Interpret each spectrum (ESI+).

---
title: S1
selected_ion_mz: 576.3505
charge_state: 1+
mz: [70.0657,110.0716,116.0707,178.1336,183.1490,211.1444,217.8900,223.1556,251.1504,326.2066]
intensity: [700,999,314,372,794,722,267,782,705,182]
annotation: ["C4H8N+","C5H8N3+","C5H10NO2+","C10H16N3+","C10H19N2O+","C11H19N2O2+",null,null,null,"C14H26N6O3+•"]
Call: C28H46N7O6+; most likely C28H45N7O6 as [M+H]+. No structure assigned. Likely class: Polypeptides. Confidence 0.99. Eluted at 1.8 min.
Candidates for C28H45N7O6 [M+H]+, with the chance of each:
  CC(C)CC(NC(=O)C1CCCN1C(=O)C(CC(C)C)NC(=O)C(N)Cc1cnc[nH]1)C(=O)N1CCCC1C(=O)O (0.30)
  CC(C)CC(N)C(=O)NC(Cc1cnc[nH]1)C(=O)N1CCCC1C(=O)NC(CC(C)C)C(=O)N1CCCC1C(=O)O (in silico) (0.04)
  not listed (0.66)

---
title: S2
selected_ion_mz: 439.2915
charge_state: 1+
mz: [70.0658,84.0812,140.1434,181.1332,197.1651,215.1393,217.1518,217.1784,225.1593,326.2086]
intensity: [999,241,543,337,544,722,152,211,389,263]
annotation: ["C4H8N+","C5H10N+","C9H18N+","C10H17N2O+","C11H21N2O+","C10H19N2O3+",null,null,null,"C16H28N3O4+"]
Call: C22H39N4O5+; most likely C22H38N4O5 as [M+H]+. No structure assigned. Likely class: Carboxylic acids and derivatives. Confidence 0.92. Eluted at 1.8 min.

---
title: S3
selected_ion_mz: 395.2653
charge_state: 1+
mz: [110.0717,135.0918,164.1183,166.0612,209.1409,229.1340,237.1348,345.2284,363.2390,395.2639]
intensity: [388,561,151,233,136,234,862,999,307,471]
annotation: ["C5H8N3+","C8H11N2+","C9H14N3+","C7H8N3O2+","C10H17N4O+",null,"C11H17N4O2+","C19H29N4O2+ (loss of CH6O2)","C19H31N4O3+ (loss of CH4O)","precursor"]
Call: C20H35N4O4+; most likely C20H34N4O4 as [M+H]+. No structure assigned. Confidence 0.95. Eluted at 1.9 min.

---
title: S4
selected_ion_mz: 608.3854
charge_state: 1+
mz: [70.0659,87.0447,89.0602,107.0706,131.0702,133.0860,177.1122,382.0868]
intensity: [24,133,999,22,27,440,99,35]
annotation: [null,"C4H7O2+","C4H9O2+ (piece *CCOCCO)",null,null,"C6H13O3+ (piece *CCOCCOCCO)","C8H17O4+ (piece *CCOCCOCCOCCO)",null]
Call: HO-PEG13-OH, OCCOCCOCCOCCOCCOCCOCCOCCOCCOCCOCCOCCOCCO; C26H54O14, [M+NH4]+. No standard was run. Likely class: Organooxygen compounds. Confidence 0.97. Eluted at 1.9 min.
Candidates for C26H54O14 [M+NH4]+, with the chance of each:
  HO-PEG13-OH, OCCOCCOCCOCCOCCOCCOCCOCCOCCOCCOCCOCCOCCO (0.97)
  not listed (0.03)

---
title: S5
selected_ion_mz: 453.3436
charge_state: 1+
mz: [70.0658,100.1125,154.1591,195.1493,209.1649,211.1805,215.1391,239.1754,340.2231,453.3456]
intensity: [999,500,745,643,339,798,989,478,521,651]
annotation: ["C4H8N+","C6H14N+","C10H20N+","C11H19N2O+","C12H21N2O+","C12H23N2O+","C10H19N2O3+","C13H23N2O2+","C17H30N3O4+","precursor"]
Call: The ion is C24H45N4O4+. Confidence 0.93. Eluted at 1.9 min.

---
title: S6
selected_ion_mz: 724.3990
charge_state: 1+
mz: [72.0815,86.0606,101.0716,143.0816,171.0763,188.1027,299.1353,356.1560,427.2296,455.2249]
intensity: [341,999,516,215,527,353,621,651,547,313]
annotation: ["C4H10N+","C4H8NO+","C4H9N2O+","C6H11N2O2+","C7H11N2O3+","C7H14N3O3+","C10H17N7O4+•","C23H19FN3+",null,null]
Call: Formula C41H50FN7O4 ([M+H]+), rings plus double bonds: 20. No structure assigned. Eluted at 2.0 min.

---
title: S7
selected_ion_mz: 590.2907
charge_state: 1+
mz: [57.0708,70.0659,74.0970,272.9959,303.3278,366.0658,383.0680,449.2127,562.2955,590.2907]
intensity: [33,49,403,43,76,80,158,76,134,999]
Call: Unassigned. Eluted at 2.0 min.

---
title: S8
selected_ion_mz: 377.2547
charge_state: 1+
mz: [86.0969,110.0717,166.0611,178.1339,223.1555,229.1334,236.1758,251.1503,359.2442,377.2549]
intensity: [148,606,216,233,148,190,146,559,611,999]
annotation: ["C5H12N+","C5H8N3+","C7H8N3O2+","C10H16N3+","C11H19N4O+","C14H17N2O+","C13H22N3O+","C12H19N4O2+","C20H31N4O2+ (loss of H2O)","precursor"]
Call: The ion is C20H33N4O3+. Confidence 0.99. Eluted at 2.0 min.

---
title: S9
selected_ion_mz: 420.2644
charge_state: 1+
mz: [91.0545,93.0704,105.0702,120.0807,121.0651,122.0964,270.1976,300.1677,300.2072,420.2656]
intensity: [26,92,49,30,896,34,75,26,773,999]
annotation: [null,"C7H9+","C8H9+",null,"C8H9O+",null,"C17H24N3+",null,"C18H26N3O+","precursor"]
Call: Ion formula probably C26H34N3O2+. Confidence 0.68. Eluted at 2.1 min.

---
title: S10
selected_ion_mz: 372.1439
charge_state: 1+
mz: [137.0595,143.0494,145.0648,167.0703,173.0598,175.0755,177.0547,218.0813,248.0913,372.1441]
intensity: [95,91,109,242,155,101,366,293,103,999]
annotation: ["C8H9O2+","C10H7O+","C10H9O+","C9H11O3+","C11H9O2+","C11H11O2+","C10H9O3+","C12H12NO3+",null,"precursor"]
Call: Ion formula probably C20H22NO6+. Confidence 0.81. Eluted at 2.1 min.

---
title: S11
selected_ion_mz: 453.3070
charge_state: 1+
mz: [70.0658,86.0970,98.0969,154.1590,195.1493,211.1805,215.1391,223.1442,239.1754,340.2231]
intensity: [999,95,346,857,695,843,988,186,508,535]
annotation: ["C4H8N+","C5H12N+","C6H12N+","C10H20N+","C11H19N2O+","C12H23N2O+","C10H19N2O3+","C12H19N2O2+","C13H23N2O2+","C17H30N3O4+"]
Call: C23H41N4O5+; most likely C23H40N4O5 as [M+H]+. No structure assigned. Confidence 0.94. Eluted at 2.2 min.

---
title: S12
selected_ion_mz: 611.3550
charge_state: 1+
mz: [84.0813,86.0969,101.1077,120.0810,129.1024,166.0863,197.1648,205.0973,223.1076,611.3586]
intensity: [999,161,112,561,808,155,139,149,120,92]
annotation: ["C5H10N+","C5H12N+","C5H13N2+","C8H10N+","C6H13N2O+","C9H12NO2+","C11H21N2O+","C11H13N2O2+","C11H15N2O3+","precursor"]
Call: C32H47N6O6+; most likely C32H46N6O6 as [M+H]+. No structure assigned. Confidence 1.00. Eluted at 2.3 min.

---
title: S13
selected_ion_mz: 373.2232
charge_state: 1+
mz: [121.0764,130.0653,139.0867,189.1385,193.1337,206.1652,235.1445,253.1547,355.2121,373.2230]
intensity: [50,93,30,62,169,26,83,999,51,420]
annotation: ["C7H9N2+","C9H8N+",null,"C12H17N2+","C11H17N2O+",null,"C13H19N2O2+","C13H21N2O3+",null,"precursor"]
Call: Ion formula probably C20H29N4O3+. Confidence 0.62. Eluted at 2.3 min.

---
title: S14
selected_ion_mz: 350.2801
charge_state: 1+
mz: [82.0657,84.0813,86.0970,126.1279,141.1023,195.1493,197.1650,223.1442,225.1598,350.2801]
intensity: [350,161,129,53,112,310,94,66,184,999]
annotation: ["C5H8N+","C5H10N+","C5H12N+","C8H16N+","C7H13N2O+","C11H19N2O+","C11H21N2O+","C12H19N2O2+","C12H21N2O2+","precursor"]
Call: Best formula C20H35N3O2 as [M+H]+; not identified further. Eluted at 2.3 min.

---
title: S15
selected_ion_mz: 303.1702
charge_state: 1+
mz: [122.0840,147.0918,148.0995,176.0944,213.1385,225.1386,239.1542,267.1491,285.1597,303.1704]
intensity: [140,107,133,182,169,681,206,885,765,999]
annotation: ["C7H10N2+•","C9H11N2+","C9H12N2+•","C10H12N2O+•","C14H17N2+ (loss of C3H6O3)","C15H17N2+ (loss of C2H6O3)","C16H19N2+ (loss of CH2O2 + H2O)","C17H19N2O+ (loss of 2 H2O)","C17H21N2O2+ (loss of H2O)","precursor"]
Call: C17H23N2O3+; most likely C17H22N2O3 as [M+H]+. No structure assigned. Confidence 0.98. Eluted at 2.4 min.

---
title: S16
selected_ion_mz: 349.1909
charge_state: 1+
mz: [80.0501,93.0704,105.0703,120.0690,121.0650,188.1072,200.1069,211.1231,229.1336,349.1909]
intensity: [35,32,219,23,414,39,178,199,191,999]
annotation: ["C5H6N+","C7H9+","C8H9+",null,"C8H9O+","C12H14NO+","C13H14NO+","C14H15N2+","C14H17N2O+","precursor"]
Call: C22H25N2O2+; most likely C22H24N2O2 as [M+H]+. No structure assigned. Confidence 0.91. Eluted at 2.4 min.

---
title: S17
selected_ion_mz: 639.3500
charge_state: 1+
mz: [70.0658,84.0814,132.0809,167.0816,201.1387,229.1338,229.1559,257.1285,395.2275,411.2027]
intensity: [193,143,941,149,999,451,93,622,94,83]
annotation: ["C4H8N+","C5H10N+","C9H10N+","C8H11N2O2+","C13H17N2+","C14H17N2O+","C11H21N2O3+","C15H17N2O2+",null,"C22H27N4O4+"]
Call: C33H47N6O7+; most likely C33H46N6O7 as [M+H]+. No structure assigned. Confidence 0.97. Eluted at 2.4 min.

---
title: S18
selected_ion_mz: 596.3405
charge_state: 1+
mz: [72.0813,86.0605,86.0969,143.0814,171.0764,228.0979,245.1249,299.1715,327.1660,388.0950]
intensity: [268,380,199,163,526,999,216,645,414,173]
annotation: ["C4H10N+","C4H8NO+","C5H12N+","C6H11N2O2+","C7H11N2O3+","C9H14N3O4+","C9H17N4O4+",null,"C12H21N7O4+•",null]
Call: C27H46N7O8+; most likely C27H45N7O8 as [M+H]+. No structure assigned. Confidence 0.98. Eluted at 2.4 min.

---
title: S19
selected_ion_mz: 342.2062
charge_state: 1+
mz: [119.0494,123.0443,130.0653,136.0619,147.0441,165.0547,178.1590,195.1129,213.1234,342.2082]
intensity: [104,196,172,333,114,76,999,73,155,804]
annotation: ["C8H7O+","C7H7O2+","C9H8N+",null,"C9H7O2+","C9H9O3+","C12H20N+",null,null,"precursor"]
Call: The ion is C21H28NO3+. Confidence 0.98. Eluted at 2.5 min.

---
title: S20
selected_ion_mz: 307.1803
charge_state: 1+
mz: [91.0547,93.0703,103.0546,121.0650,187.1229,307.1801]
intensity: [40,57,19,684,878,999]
annotation: ["C7H7+","C7H9+",null,"C8H9O+","C12H15N2+","precursor"]
Call: The ion is C20H23N2O+. Confidence 0.99. Eluted at 2.6 min.

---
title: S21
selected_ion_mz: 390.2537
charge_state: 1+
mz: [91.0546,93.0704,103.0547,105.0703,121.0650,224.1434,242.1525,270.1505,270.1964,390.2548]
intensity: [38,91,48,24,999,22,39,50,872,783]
annotation: [null,"C7H9+","C8H7+",null,"C8H9O+",null,null,null,"C17H24N3+","precursor"]
Call: Ion formula probably C25H32N3O+. Confidence 0.68. Eluted at 2.6 min.

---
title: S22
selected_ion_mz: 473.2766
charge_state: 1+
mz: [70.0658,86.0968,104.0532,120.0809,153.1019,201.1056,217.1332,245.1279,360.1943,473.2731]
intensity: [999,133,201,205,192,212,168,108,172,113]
annotation: ["C4H8N+","C5H12N+",null,"C8H10N+","C8H13N2O+",null,"C13H17N2O+",null,"C21H28O5+•","precursor"]
Call: C25H37N4O5+; most likely C25H36N4O5 as [M+H]+. No structure assigned. Likely class: Polypeptides. Confidence 0.92. Eluted at 2.6 min.
Candidates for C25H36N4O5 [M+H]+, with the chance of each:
  CC(C)CC(NC(=O)C(Cc1ccccc1)NC(=O)C1CCCN1C(=O)C1CCCN1)C(=O)O (in silico) (0.16)
  CCC(C)C(NC(=O)C(Cc1ccccc1)NC(=O)C1CCCN1C(=O)C1CCCN1)C(=O)O (in silico) (0.07)
  not listed (0.77)

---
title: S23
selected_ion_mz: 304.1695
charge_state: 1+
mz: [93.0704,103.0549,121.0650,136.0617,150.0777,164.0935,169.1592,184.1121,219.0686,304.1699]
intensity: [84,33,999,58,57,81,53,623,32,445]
annotation: ["C7H9+",null,"C8H9O+",null,null,null,null,"C13H14N+",null,"precursor"]
Call: Formula C21H21NO ([M+H]+), rings plus double bonds: 12. No structure assigned. Eluted at 2.7 min.

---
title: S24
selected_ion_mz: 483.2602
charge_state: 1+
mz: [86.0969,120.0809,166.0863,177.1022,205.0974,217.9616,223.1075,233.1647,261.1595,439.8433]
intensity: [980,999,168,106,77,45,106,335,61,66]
annotation: ["C5H12N+","C8H10N+","C9H12NO2+","C10H13N2O+","C11H13N2O2+",null,"C11H15N2O3+","C14H21N2O+","C15H21N2O2+",null]
Call: C26H35N4O5+; most likely C26H34N4O5 as [M+H]+. No structure assigned. Likely class: Polypeptides. Confidence 0.99. Eluted at 2.7 min.
Candidates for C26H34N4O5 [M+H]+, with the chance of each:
  CC(C)CC(N)C(=O)NC(Cc1ccccc1)C(=O)NCC(=O)NC(Cc1ccccc1)C(=O)O (in silico) (0.12)
  CC(C)CC(NC(=O)C(N)Cc1ccccc1)C(=O)NCC(=O)NC(Cc1ccccc1)C(=O)O (in silico) (0.03)
  not listed (0.85)

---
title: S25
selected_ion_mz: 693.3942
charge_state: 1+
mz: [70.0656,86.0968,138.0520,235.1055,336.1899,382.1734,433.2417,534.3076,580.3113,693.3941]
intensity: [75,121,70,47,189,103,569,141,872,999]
annotation: ["C4H8N+","C5H12N+",null,"C10H16N2NaO3+","C15H27N3NaO4+","C16H24N5O6+","C17H33N6O7+",null,"C29H43N5NaO6+","precursor"]
Call: C35H54N6NaO7+; most likely C35H54N6O7 as [M+Na]+. No structure assigned. Likely class: Polypeptides. Confidence 0.98. Eluted at 2.7 min.
Candidates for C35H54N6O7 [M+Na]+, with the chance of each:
  CC(C)CC(NC(=O)C(Cc1ccccc1)NC(=O)C1CCCN1C(=O)C1CCCN1C(=O)C(NC(=O)C(N)C(C)C)C(C)C)C(=O)O (0.45)
  CCC(C)C(NC(=O)C(Cc1ccccc1)NC(=O)C1CCCN1C(=O)C1CCCN1C(=O)C(NC(=O)C(N)C(C)C)C(C)C)C(=O)O (in silico) (0.05)
  not listed (0.50)

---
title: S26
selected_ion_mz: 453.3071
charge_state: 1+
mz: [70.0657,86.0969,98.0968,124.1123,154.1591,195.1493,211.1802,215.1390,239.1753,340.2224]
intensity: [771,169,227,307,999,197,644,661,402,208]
annotation: ["C4H8N+","C5H12N+","C6H12N+","C8H14N+","C10H20N+","C11H19N2O+","C12H23N2O+","C10H19N2O3+","C13H23N2O2+",null]
Call: C23H41N4O5+; most likely C23H40N4O5 as [M+H]+. No structure assigned. Confidence 0.91. Eluted at 2.7 min.

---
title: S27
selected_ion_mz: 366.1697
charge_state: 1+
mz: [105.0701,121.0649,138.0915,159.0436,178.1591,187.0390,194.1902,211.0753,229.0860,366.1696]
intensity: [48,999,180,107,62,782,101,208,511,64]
annotation: ["C8H9+","C8H9O+","C8H12NO+","C10H7O2+",null,"C11H7O3+",null,"C14H11O2+","C14H13O3+","precursor"]
Call: The ion is C22H24NO4+. Confidence 0.96. Eluted at 2.7 min.

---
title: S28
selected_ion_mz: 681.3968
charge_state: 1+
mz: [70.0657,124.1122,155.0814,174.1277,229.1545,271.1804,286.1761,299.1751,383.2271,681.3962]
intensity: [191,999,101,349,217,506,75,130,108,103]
annotation: ["C4H8N+","C8H14N+","C7H11N2O2+","C12H16N+","C11H21N2O3+","C17H23N2O+","C13H24N3O4+","C16H21N5O+•",null,"precursor"]
Call: C36H53N6O7+; most likely C36H52N6O7 as [M+H]+. No structure assigned. Confidence 0.94. Eluted at 2.7 min.

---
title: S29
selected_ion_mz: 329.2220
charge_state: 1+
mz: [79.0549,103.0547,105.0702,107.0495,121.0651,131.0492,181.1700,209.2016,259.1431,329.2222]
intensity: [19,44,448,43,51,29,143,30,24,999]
annotation: ["C6H7+","C8H7+","C8H9+","C7H7O+","C8H9O+","C9H7O+","C11H21N2+","C13H25N2+",null,"precursor"]
Call: Ion formula probably C20H29N2O2+. Confidence 0.56. Eluted at 2.7 min.

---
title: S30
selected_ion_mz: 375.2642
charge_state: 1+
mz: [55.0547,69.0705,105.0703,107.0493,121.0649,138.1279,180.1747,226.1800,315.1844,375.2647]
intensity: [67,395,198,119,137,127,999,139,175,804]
annotation: ["C4H7+","C5H9+","C8H9+","C7H7O+","C8H9O+","C9H16N+","C12H22N+","C13H24NO2+","C19H25NO3+•","precursor"]
Call: The ion is C22H35N2O3+. Confidence 0.93. Eluted at 2.8 min.

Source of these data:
Species: Staphylococcus
MS platform: Q Exactive HF
Preparation in this study: Butanol extraction of culture supernatant; LC-MS/MS on Q Exactive HF.
Study design: Butanol-extracted peptides from bacterial culture supernatants of Staphylococcus were analysed by non-targeted LC-MS/MS. The design includes heterologous expression of an antimicrobial peptide gene cluster and knockouts of individual cluster genes, plus cultures in different media.
Medium: BHI
Project: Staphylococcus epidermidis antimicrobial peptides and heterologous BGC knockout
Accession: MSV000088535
